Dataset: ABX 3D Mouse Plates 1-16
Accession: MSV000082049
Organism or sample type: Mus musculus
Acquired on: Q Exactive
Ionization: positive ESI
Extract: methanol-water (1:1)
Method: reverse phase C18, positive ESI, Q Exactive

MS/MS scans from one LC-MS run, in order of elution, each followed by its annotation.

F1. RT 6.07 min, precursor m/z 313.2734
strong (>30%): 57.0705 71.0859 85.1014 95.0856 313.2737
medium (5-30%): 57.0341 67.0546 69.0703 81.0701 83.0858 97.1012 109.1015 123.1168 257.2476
The ion is C19H37O3+. Class: Glycerolipids. May be an in-source fragment.
Peaks: 313.2737 C19H37O3+ precursor | 257.2476 C16H33O2+ (C3H4O lost) | 123.1168 C9H15+ | 109.1015 C8H13+ | 97.1012 C7H13+ | 95.0856 C7H11+ | 85.1014 C6H13+ | 83.0858 C6H11+ | 81.0701 C6H9+ | 71.0859 C5H11+ | 69.0703 C5H9+ | 67.0546 C5H7+ | 57.0705 C4H9+ | 57.0341 C3H5O+

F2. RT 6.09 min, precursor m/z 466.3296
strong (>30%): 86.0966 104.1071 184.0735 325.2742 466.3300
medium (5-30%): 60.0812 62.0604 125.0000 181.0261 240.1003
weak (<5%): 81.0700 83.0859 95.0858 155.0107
Lipid LPC O-15:1 (C23H48NO6P, [M+H]+); chains and positions are not fixed.
Peaks: 466.3300 C23H49NO6P+ precursor | 325.2742 C20H37O3+ | 240.1003 C8H19NO5P+ | 184.0735 C5H15NO4P+ | 181.0261 C5H10O5P+ | 125.0000 C2H6O4P+ | 104.1071 C5H14NO+ | 86.0966 C5H12N+ | 81.0700 C6H9+ | 62.0604 C2H8NO+ | 60.0812 C3H10N+

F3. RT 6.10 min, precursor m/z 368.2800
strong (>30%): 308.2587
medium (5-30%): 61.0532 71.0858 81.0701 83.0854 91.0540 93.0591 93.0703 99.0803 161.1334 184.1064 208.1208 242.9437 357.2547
The ion is C21H38NO4+.
Peaks: 308.2587 C19H34NO2+ (C2H4O2 lost) | 161.1334 C12H17+ | 99.0803 C6H11O+ | 93.0703 C7H9+ | 91.0540 C7H7+ | 83.0854 C6H11+ | 81.0701 C6H9+ | 71.0858 C5H11+

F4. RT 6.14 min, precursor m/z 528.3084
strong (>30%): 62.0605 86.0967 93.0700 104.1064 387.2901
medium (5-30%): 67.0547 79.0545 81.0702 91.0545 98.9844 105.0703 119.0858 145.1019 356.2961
lysophosphatidylethanolamine; LPE 22:5; C27H46NO7P; [M+H]+.
Peaks: 387.2901 C25H39O3+ | 356.2961 C24H38NO+ | 145.1019 C11H13+ | 119.0858 C9H11+ | 105.0703 C8H9+ | 98.9844 H4O4P+ | 93.0700 C7H9+ | 91.0545 C7H7+ | 81.0702 C6H9+ | 79.0545 C6H7+ | 67.0547 C5H7+ | 62.0605 C2H8NO+

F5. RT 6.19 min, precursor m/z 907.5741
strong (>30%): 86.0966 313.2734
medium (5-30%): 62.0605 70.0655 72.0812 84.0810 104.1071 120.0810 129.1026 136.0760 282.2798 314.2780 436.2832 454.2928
The ion is C42H89N2O14P2+. Class: Glycerophospholipids.
Peaks: 454.2928 C21H45NO7P+ | 436.2832 C21H43NO6P+ | 313.2734 C19H37O3+ | 282.2798 C18H36NO+ | 136.0760 C8H10NO+ | 129.1026 C6H13N2O+ | 120.0810 C8H10N+ | 104.1071 C5H14NO+ | 86.0966 C5H12N+ | 84.0810 C5H10N+ | 72.0812 C4H10N+ | 70.0655 C4H8N+ | 62.0605 C2H8NO+

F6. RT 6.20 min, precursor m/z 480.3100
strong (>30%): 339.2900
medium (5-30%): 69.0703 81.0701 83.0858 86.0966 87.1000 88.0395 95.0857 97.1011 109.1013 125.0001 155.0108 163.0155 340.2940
Lipid: LPE 18:1 (C23H46NO7P, [M+H]+).
Peaks: 339.2900 C21H39O3+ | 163.0155 C5H8O4P+ | 155.0108 C3H8O5P+ | 109.1013 C8H13+ | 97.1011 C7H13+ | 95.0857 C7H11+ | 88.0395 C3H6NO2+ | 83.0858 C6H11+ | 81.0701 C6H9+ | 69.0703 C5H9+

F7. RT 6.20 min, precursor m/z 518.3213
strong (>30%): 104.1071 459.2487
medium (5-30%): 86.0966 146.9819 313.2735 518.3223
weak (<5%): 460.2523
C24H50NO7P, seen as [M+Na]+: LPC 16:0. The spectrum gives chain length, not branching or attachment site.
Peaks: 518.3223 C24H50NNaO7P+ precursor | 459.2487 C21H41NaO7P+ (C3H9N lost) | 313.2735 C19H37O3+ | 146.9819 C2H5NaO4P+ | 104.1071 C5H14NO+ | 86.0966 C5H12N+

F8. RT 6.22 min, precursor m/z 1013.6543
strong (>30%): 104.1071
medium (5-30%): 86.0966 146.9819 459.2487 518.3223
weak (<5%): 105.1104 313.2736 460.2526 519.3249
The ion is C48H100N2NaO14P2+. Class: Glycerophospholipids.
Peaks: 518.3223 C24H50NNaO7P+ | 146.9819 C2H5NaO4P+ | 104.1071 C5H14NO+ | 86.0966 C5H12N+

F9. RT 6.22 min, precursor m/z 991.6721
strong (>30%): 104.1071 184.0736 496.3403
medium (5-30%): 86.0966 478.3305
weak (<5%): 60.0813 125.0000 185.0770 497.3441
The ion is C48H101N2O14P2+.
Peaks: 496.3403 C24H51NO7P+ | 184.0736 C5H15NO4P+ | 125.0000 C2H6O4P+ | 104.1071 C5H14NO+ | 86.0966 C5H12N+ | 60.0813 C3H10N+

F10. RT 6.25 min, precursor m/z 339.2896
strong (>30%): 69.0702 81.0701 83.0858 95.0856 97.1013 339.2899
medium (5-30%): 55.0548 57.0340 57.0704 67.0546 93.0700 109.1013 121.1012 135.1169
The ion is C21H39O3+.
Peaks: 339.2899 C21H39O3+ precursor | 135.1169 C10H15+ | 121.1012 C9H13+ | 109.1013 C8H13+ | 97.1013 C7H13+ | 95.0856 C7H11+ | 93.0700 C7H9+ | 83.0858 C6H11+ | 81.0701 C6H9+ | 69.0702 C5H9+ | 67.0546 C5H7+ | 57.0704 C4H9+ | 57.0340 C3H5O+ | 55.0548 C4H7+

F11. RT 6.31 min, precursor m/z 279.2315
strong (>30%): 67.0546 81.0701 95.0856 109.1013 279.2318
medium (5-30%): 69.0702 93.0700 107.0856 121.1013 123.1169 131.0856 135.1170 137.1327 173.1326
The ion is C18H31O2+. Class: Fatty Acyls.
Peaks: 279.2318 C18H31O2+ precursor | 137.1327 C10H17+ | 135.1170 C10H15+ | 131.0856 C10H11+ | 123.1169 C9H15+ | 121.1013 C9H13+ | 109.1013 C8H13+ | 107.0856 C8H11+ | 95.0856 C7H11+ | 93.0700 C7H9+ | 81.0701 C6H9+ | 69.0702 C5H9+ | 67.0546 C5H7+

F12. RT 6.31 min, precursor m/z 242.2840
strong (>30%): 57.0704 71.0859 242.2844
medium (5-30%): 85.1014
The ion is C16H36N+. Class: Organonitrogen compounds.
Peaks: 242.2844 C16H36N+ precursor | 85.1014 C6H13+ | 71.0859 C5H11+ | 57.0704 C4H9+

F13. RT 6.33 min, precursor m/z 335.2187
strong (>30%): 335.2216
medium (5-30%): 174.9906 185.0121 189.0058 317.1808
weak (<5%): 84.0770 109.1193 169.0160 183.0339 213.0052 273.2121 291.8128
No annotation.

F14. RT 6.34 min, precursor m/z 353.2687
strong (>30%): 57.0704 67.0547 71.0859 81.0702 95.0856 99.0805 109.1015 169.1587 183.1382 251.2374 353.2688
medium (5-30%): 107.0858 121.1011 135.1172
The ion is C21H37O4+.
Peaks: 353.2688 C21H37O4+ precursor | 251.2374 C17H31O+ | 183.1382 C11H19O2+ | 169.1587 C11H21O+ | 135.1172 C10H15+ | 121.1011 C9H13+ | 109.1015 C8H13+ | 107.0858 C8H11+ | 99.0805 C6H11O+ | 95.0856 C7H11+ | 81.0702 C6H9+ | 71.0859 C5H11+ | 67.0547 C5H7+ | 57.0704 C4H9+

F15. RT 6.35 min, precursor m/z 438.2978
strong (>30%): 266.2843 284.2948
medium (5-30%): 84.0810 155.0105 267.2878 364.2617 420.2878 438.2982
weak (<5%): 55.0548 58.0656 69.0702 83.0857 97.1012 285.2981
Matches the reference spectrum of LPE O-16:1: C21H44NO6P, ion [M+H]+. Class: ether lysophosphatidylethanolamine.
Peaks: 438.2982 C21H45NO6P+ precursor | 420.2878 C21H43NO5P+ (H2O lost) | 364.2617 C18H39NO4P+ (C3H6O2 lost) | 284.2948 C18H38NO+ | 266.2843 C18H36N+ | 155.0105 C3H8O5P+ | 97.1012 C7H13+ | 84.0810 C5H10N+ | 83.0857 C6H11+

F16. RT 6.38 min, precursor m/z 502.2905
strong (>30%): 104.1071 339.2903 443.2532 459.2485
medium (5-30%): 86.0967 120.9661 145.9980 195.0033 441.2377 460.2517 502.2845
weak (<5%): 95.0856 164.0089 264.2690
Likely formula C23H46NO7P ([M+Na]+, ion C23H46NNaO7P+).
Peaks: 459.2485 C21H41NaO7P+ (C2H5N lost) | 443.2532 C21H41NaO6P+ (C2H5NO lost) | 441.2377 C21H39NaO6P+ (C2H7NO lost) | 339.2903 C21H39O3+ | 264.2690 C18H34N+ | 195.0033 C3H9NaO6P+ | 145.9980 C2H6NNaO3P+ | 104.1071 C5H14NO+ | 95.0856 C7H11+ | 86.0967 C5H12N+

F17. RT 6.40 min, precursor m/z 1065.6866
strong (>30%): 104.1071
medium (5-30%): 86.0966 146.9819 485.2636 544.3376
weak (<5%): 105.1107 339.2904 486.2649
The ion is C52H104N2NaO14P2+. Class: Glycerophospholipids.
Peaks: 146.9819 C2H5NaO4P+ | 104.1071 C5H14NO+ | 86.0966 C5H12N+

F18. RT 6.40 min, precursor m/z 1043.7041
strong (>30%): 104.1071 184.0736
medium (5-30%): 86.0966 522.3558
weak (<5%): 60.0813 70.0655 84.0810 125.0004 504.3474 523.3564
The ion is C52H105N2O14P2+.
Peaks: 184.0736 C5H15NO4P+ | 125.0004 C2H6O4P+ | 104.1071 C5H14NO+ | 86.0966 C5H12N+ | 60.0813 C3H10N+

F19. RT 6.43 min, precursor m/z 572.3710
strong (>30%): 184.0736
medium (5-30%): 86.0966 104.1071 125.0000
Level 3: LPC 22:4 | C30H54NO7P | [M+H]+.
Peaks: 184.0736 C5H15NO4P+ | 125.0000 C2H6O4P+ | 104.1071 C5H14NO+ | 86.0966 C5H12N+

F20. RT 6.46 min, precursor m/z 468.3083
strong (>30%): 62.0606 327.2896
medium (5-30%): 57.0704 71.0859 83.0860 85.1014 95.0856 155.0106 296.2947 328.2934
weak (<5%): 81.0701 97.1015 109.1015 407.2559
[M+H]+ of LPE 17:0, C22H46NO7P (rule-based lipid annotation).
Peaks: 327.2896 C20H39O3+ | 296.2947 C19H38NO+ | 155.0106 C3H8O5P+ | 95.0856 C7H11+ | 85.1014 C6H13+ | 83.0860 C6H11+ | 71.0859 C5H11+ | 62.0606 C2H8NO+ | 57.0704 C4H9+

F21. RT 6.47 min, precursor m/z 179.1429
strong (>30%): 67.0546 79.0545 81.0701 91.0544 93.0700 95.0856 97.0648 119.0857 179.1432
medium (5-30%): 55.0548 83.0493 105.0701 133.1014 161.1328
The ion is C12H19O+.
Peaks: 179.1432 C12H19O+ precursor | 161.1328 C12H17+ (H2O lost) | 133.1014 C10H13+ (C2H6O lost) | 119.0857 C9H11+ (C3H8O lost) | 105.0701 C8H9+ (C4H10O lost) | 97.0648 C6H9O+ (C6H10 lost) | 95.0856 C7H11+ (C5H8O lost) | 93.0700 C7H9+ (C5H10O lost) | 91.0544 C7H7+ (C5H12O lost) | 83.0493 C5H7O+ (C7H12 lost) | 81.0701 C6H9+ (C6H10O lost) | 79.0545 C6H7+ | 67.0546 C5H7+ | 55.0548 C4H7+

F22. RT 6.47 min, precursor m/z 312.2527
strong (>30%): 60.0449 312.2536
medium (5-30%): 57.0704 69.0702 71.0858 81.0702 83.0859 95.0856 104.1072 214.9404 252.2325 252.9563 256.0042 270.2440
The ion is C18H34NO3+.
Peaks: 312.2536 C18H34NO3+ precursor | 270.2440 C16H32NO2+ (C2H2O lost) | 252.2325 C16H30NO+ (C2H4O2 lost) | 104.1072 C5H14NO+ | 95.0856 C7H11+ | 83.0859 C6H11+ | 81.0702 C6H9+ | 71.0858 C5H11+ | 69.0702 C5H9+ | 60.0449 C2H6NO+ | 57.0704 C4H9+

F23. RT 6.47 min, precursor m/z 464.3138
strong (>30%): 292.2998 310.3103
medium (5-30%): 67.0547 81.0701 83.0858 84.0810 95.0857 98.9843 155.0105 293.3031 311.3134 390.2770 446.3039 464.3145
Likely formula C23H46NO6P ([M+H]+, ion C23H47NO6P+). Class: Glycerophospholipids.
Possible structures for C23H46NO6P [M+H]+ (probability): 0.13 CCCCCC=CCC=CCCCCCCCCNCCOP(=O)(O)OCC(O)CO (in silico) | 0.87 something else
Peaks: 464.3145 C23H47NO6P+ precursor | 446.3039 C23H45NO5P+ (H2O lost) | 390.2770 C20H41NO4P+ (C3H6O2 lost) | 310.3103 C20H40NO+ | 292.2998 C20H38N+ | 155.0105 C3H8O5P+ | 98.9843 H4O4P+ | 95.0857 C7H11+ | 84.0810 C5H10N+ | 83.0858 C6H11+ | 81.0701 C6H9+ | 67.0547 C5H7+

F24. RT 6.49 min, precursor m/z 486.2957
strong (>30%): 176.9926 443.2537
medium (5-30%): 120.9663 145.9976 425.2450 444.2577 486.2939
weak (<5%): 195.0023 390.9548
Lipid LPE O-18:2 (C23H46NO6P, [M+Na]+); chains and positions are not fixed.
Peaks: 486.2939 C23H46NNaO6P+ precursor | 443.2537 C21H41NaO6P+ (C2H5N lost) | 425.2450 C21H39NaO5P+ (C2H7NO lost) | 195.0023 C3H9NaO6P+ | 176.9926 C3H7NaO5P+ | 145.9976 C2H6NNaO3P+

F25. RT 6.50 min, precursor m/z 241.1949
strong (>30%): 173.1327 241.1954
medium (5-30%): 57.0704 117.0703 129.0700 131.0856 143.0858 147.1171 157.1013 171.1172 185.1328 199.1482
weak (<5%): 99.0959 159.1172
The ion is C18H25+.
Peaks: 241.1954 C18H25+ precursor | 199.1482 C15H19+ (C3H6 lost) | 185.1328 C14H17+ (C4H8 lost) | 173.1327 C13H17+ (C5H8 lost) | 171.1172 C13H15+ (C5H10 lost) | 159.1172 C12H15+ (C6H10 lost) | 157.1013 C12H13+ (C6H12 lost) | 147.1171 C11H15+ (C7H10 lost) | 143.0858 C11H11+ (C7H14 lost) | 131.0856 C10H11+ | 129.0700 C10H9+ | 117.0703 C9H9+ | 57.0704 C4H9+

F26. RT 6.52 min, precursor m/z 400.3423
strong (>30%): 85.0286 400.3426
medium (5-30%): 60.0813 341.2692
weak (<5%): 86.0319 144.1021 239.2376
The ion is C23H46NO4+. Class: Fatty Acyls.
Peaks: 400.3426 C23H46NO4+ precursor | 341.2692 C20H37O4+ (C3H9N lost) | 85.0286 C4H5O2+ | 60.0813 C3H10N+

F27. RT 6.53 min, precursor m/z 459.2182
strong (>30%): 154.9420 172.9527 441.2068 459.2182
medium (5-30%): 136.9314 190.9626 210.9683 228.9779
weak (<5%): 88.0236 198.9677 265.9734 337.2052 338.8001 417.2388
Unassigned.

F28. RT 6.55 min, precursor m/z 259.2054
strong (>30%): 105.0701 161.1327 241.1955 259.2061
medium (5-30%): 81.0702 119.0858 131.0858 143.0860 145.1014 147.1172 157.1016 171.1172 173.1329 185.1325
The ion is C18H27O+. Class: Fatty Acyls.
Peaks: 259.2061 C18H27O+ precursor | 241.1955 C18H25+ (H2O lost) | 185.1325 C14H17+ (C4H10O lost) | 173.1329 C13H17+ (C5H10O lost) | 171.1172 C13H15+ (C5H12O lost) | 161.1327 C12H17+ (C6H10O lost) | 157.1016 C12H13+ | 147.1172 C11H15+ | 145.1014 C11H13+ | 143.0860 C11H11+ | 131.0858 C10H11+ | 119.0858 C9H11+ | 105.0701 C8H9+ | 81.0702 C6H9+

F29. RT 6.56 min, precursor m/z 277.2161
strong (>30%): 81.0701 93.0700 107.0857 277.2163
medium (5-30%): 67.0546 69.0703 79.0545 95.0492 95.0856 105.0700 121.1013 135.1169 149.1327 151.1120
The ion is C18H29O2+.
Peaks: 277.2163 C18H29O2+ precursor | 151.1120 C10H15O+ | 149.1327 C11H17+ | 135.1169 C10H15+ | 121.1013 C9H13+ | 107.0857 C8H11+ | 105.0700 C8H9+ | 95.0856 C7H11+ | 95.0492 C6H7O+ | 93.0700 C7H9+ | 81.0701 C6H9+ | 79.0545 C6H7+ | 69.0703 C5H9+ | 67.0546 C5H7+

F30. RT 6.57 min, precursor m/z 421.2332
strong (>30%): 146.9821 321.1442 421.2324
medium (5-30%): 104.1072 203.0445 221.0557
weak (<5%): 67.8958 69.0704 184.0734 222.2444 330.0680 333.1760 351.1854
Likely formula C18H39O7P ([M+Na]+, ion C18H39NaO7P+).
Possible structures for C18H39O7P [M+Na]+ (probability): 0.17 Tri(butoxyethyl)phosphate, CCCCOCCOP(=O)(OCCOCCCC)OCCOCCCC | 0.83 something else
Peaks: 421.2324 C18H39NaO7P+ precursor | 321.1442 C12H27NaO6P+ | 221.0557 C6H15NaO5P+ | 203.0445 C6H13NaO4P+ | 146.9821 C2H5NaO4P+ | 69.0704 C5H9+

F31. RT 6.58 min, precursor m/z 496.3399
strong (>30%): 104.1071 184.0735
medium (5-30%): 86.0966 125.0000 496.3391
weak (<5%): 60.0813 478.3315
LPC 16:0, C24H50NO7P, [M+H]+; lysophosphatidylcholine by its class-specific fragments.
Peaks: 496.3391 C24H51NO7P+ precursor | 478.3315 C24H49NO6P+ (H2O lost) | 184.0735 C5H15NO4P+ | 125.0000 C2H6O4P+ | 104.1071 C5H14NO+ | 86.0966 C5H12N+ | 60.0813 C3H10N+

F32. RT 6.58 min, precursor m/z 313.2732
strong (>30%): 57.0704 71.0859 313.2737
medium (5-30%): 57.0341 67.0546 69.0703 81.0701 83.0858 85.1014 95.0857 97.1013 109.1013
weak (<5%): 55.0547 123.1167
The ion is C19H37O3+. Class: Glycerolipids.
Peaks: 313.2737 C19H37O3+ precursor | 123.1167 C9H15+ | 109.1013 C8H13+ | 97.1013 C7H13+ | 95.0857 C7H11+ | 85.1014 C6H13+ | 83.0858 C6H11+ | 81.0701 C6H9+ | 71.0859 C5H11+ | 69.0703 C5H9+ | 67.0546 C5H7+ | 57.0704 C4H9+ | 57.0341 C3H5O+ | 55.0547 C4H7+

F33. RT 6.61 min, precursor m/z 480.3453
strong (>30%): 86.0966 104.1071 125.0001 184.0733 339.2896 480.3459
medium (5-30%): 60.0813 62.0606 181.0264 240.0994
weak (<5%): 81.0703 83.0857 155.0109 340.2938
LPC O-16:1, C24H50NO6P, [M+H]+ (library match).
Peaks: 480.3459 C24H51NO6P+ precursor | 240.0994 C8H19NO5P+ | 184.0733 C5H15NO4P+ | 181.0264 C5H10O5P+ | 125.0001 C2H6O4P+ | 104.1071 C5H14NO+ | 86.0966 C5H12N+ | 81.0703 C6H9+ | 60.0813 C3H10N+
